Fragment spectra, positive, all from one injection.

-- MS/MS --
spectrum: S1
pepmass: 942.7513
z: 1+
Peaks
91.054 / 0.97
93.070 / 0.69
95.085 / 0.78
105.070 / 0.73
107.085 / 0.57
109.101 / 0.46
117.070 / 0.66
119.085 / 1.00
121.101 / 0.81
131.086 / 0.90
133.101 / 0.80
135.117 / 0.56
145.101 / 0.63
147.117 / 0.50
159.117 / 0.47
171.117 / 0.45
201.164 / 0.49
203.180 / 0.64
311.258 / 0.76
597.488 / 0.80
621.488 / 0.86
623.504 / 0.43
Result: Ion C61H100NO6+, likely [M+NH4]+ of C61H96O6; structure open. (p = 0.98). tR 26.1 min.
Peak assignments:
m/z 623.504 C41H67O4+
m/z 621.488 C41H65O4+
m/z 597.488 C39H65O4+
m/z 311.258 C19H35O3+
m/z 203.180 C15H23+
m/z 201.164 C15H21+
m/z 171.117 C13H15+
m/z 159.117 C12H15+
m/z 147.117 C11H15+
m/z 145.101 C11H13+
m/z 135.117 C10H15+
m/z 133.101 C10H13+
m/z 131.086 C10H11+
m/z 121.101 C9H13+
m/z 119.085 C9H11+
m/z 117.070 C9H9+
m/z 109.101 C8H13+
m/z 107.085 C8H11+
m/z 105.070 C8H9+
m/z 95.085 C7H11+
m/z 93.070 C7H9+
m/z 91.054 C7H7+

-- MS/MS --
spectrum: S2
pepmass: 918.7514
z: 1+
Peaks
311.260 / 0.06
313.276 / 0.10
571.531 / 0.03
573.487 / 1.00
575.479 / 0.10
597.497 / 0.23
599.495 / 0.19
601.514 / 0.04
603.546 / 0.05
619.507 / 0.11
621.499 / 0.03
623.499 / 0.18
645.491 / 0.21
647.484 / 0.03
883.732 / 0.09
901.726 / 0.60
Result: Ion formula C59H100NO6+; adduct and structure open. (p = 0.91). tR 26.4 min.
Peak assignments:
m/z 901.726 C59H97O6+ (NH3 lost)
m/z 619.507 C42H67O3+
m/z 573.487 C37H65O4+

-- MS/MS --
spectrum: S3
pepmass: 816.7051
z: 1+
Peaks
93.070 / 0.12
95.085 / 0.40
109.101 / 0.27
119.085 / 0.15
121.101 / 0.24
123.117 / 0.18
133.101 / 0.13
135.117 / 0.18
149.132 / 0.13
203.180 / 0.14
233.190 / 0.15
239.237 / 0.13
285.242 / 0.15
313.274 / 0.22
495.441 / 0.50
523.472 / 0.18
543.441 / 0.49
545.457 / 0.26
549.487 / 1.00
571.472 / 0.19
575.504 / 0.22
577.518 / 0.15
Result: Lipid: TG 48:4 (C51H90O6, [M+NH4]+). tR 26.4 min.
Peak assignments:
m/z 577.518 C37H69O4+
m/z 575.504 C37H67O4+
m/z 571.472 C37H63O4+
m/z 549.487 C35H65O4+
m/z 545.457 C35H61O4+
m/z 543.441 C35H59O4+
m/z 523.472 C33H63O4+
m/z 495.441 C31H59O4+
m/z 313.274 C19H37O3+
m/z 285.242 C17H33O3+
m/z 239.237 C16H31O+
m/z 233.190 C16H25O+
m/z 203.180 C15H23+
m/z 149.132 C11H17+
m/z 135.117 C10H15+
m/z 133.101 C10H13+
m/z 123.117 C9H15+
m/z 121.101 C9H13+
m/z 119.085 C9H11+
m/z 109.101 C8H13+
m/z 95.085 C7H11+
m/z 93.070 C7H9+

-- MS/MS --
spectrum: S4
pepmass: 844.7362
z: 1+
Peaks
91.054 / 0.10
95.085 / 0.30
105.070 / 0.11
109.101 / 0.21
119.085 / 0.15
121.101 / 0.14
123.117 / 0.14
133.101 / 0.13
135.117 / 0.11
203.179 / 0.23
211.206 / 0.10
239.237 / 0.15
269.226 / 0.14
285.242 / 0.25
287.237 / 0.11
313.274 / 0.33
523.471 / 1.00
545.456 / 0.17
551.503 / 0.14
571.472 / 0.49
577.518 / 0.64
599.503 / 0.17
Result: [M+NH4]+ of TG 50:4, C53H94O6 (rule-based lipid annotation). Only the total of carbons and double bonds is known. tR 27.0 min.
Peak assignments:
m/z 599.503 C39H67O4+
m/z 577.518 C37H69O4+
m/z 571.472 C37H63O4+
m/z 551.503 C35H67O4+
m/z 545.456 C35H61O4+
m/z 523.471 C33H63O4+
m/z 313.274 C19H37O3+
m/z 287.237 C20H31O+
m/z 285.242 C17H33O3+
m/z 269.226 C20H29+
m/z 239.237 C16H31O+
m/z 211.206 C14H27O+
m/z 203.179 C15H23+
m/z 135.117 C10H15+
m/z 133.101 C10H13+
m/z 123.117 C9H15+
m/z 121.101 C9H13+
m/z 119.085 C9H11+
m/z 109.101 C8H13+
m/z 105.070 C8H9+
m/z 95.085 C7H11+
m/z 91.054 C7H7+

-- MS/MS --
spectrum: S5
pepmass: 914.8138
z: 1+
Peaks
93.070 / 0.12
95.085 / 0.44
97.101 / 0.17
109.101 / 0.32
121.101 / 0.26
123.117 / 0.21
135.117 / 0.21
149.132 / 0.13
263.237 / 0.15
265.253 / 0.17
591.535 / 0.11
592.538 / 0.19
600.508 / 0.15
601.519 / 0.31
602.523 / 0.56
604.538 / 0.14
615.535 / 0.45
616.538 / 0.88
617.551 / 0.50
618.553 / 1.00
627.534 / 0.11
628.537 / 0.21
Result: Level 3: TG 55:4 | C58H104O6 | [M+NH4]+. tR 27.9 min.
Peak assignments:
m/z 627.534 C41H71O4+
m/z 617.551 C40H73O4+
m/z 615.535 C40H71O4+
m/z 601.519 C39H69O4+
m/z 591.535 C38H71O4+
m/z 265.253 C18H33O+
m/z 263.237 C18H31O+
m/z 149.132 C11H17+
m/z 135.117 C10H15+
m/z 123.117 C9H15+
m/z 121.101 C9H13+
m/z 109.101 C8H13+
m/z 97.101 C7H13+
m/z 95.085 C7H11+
m/z 93.070 C7H9+

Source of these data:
Organism: Homo sapiens
Sample: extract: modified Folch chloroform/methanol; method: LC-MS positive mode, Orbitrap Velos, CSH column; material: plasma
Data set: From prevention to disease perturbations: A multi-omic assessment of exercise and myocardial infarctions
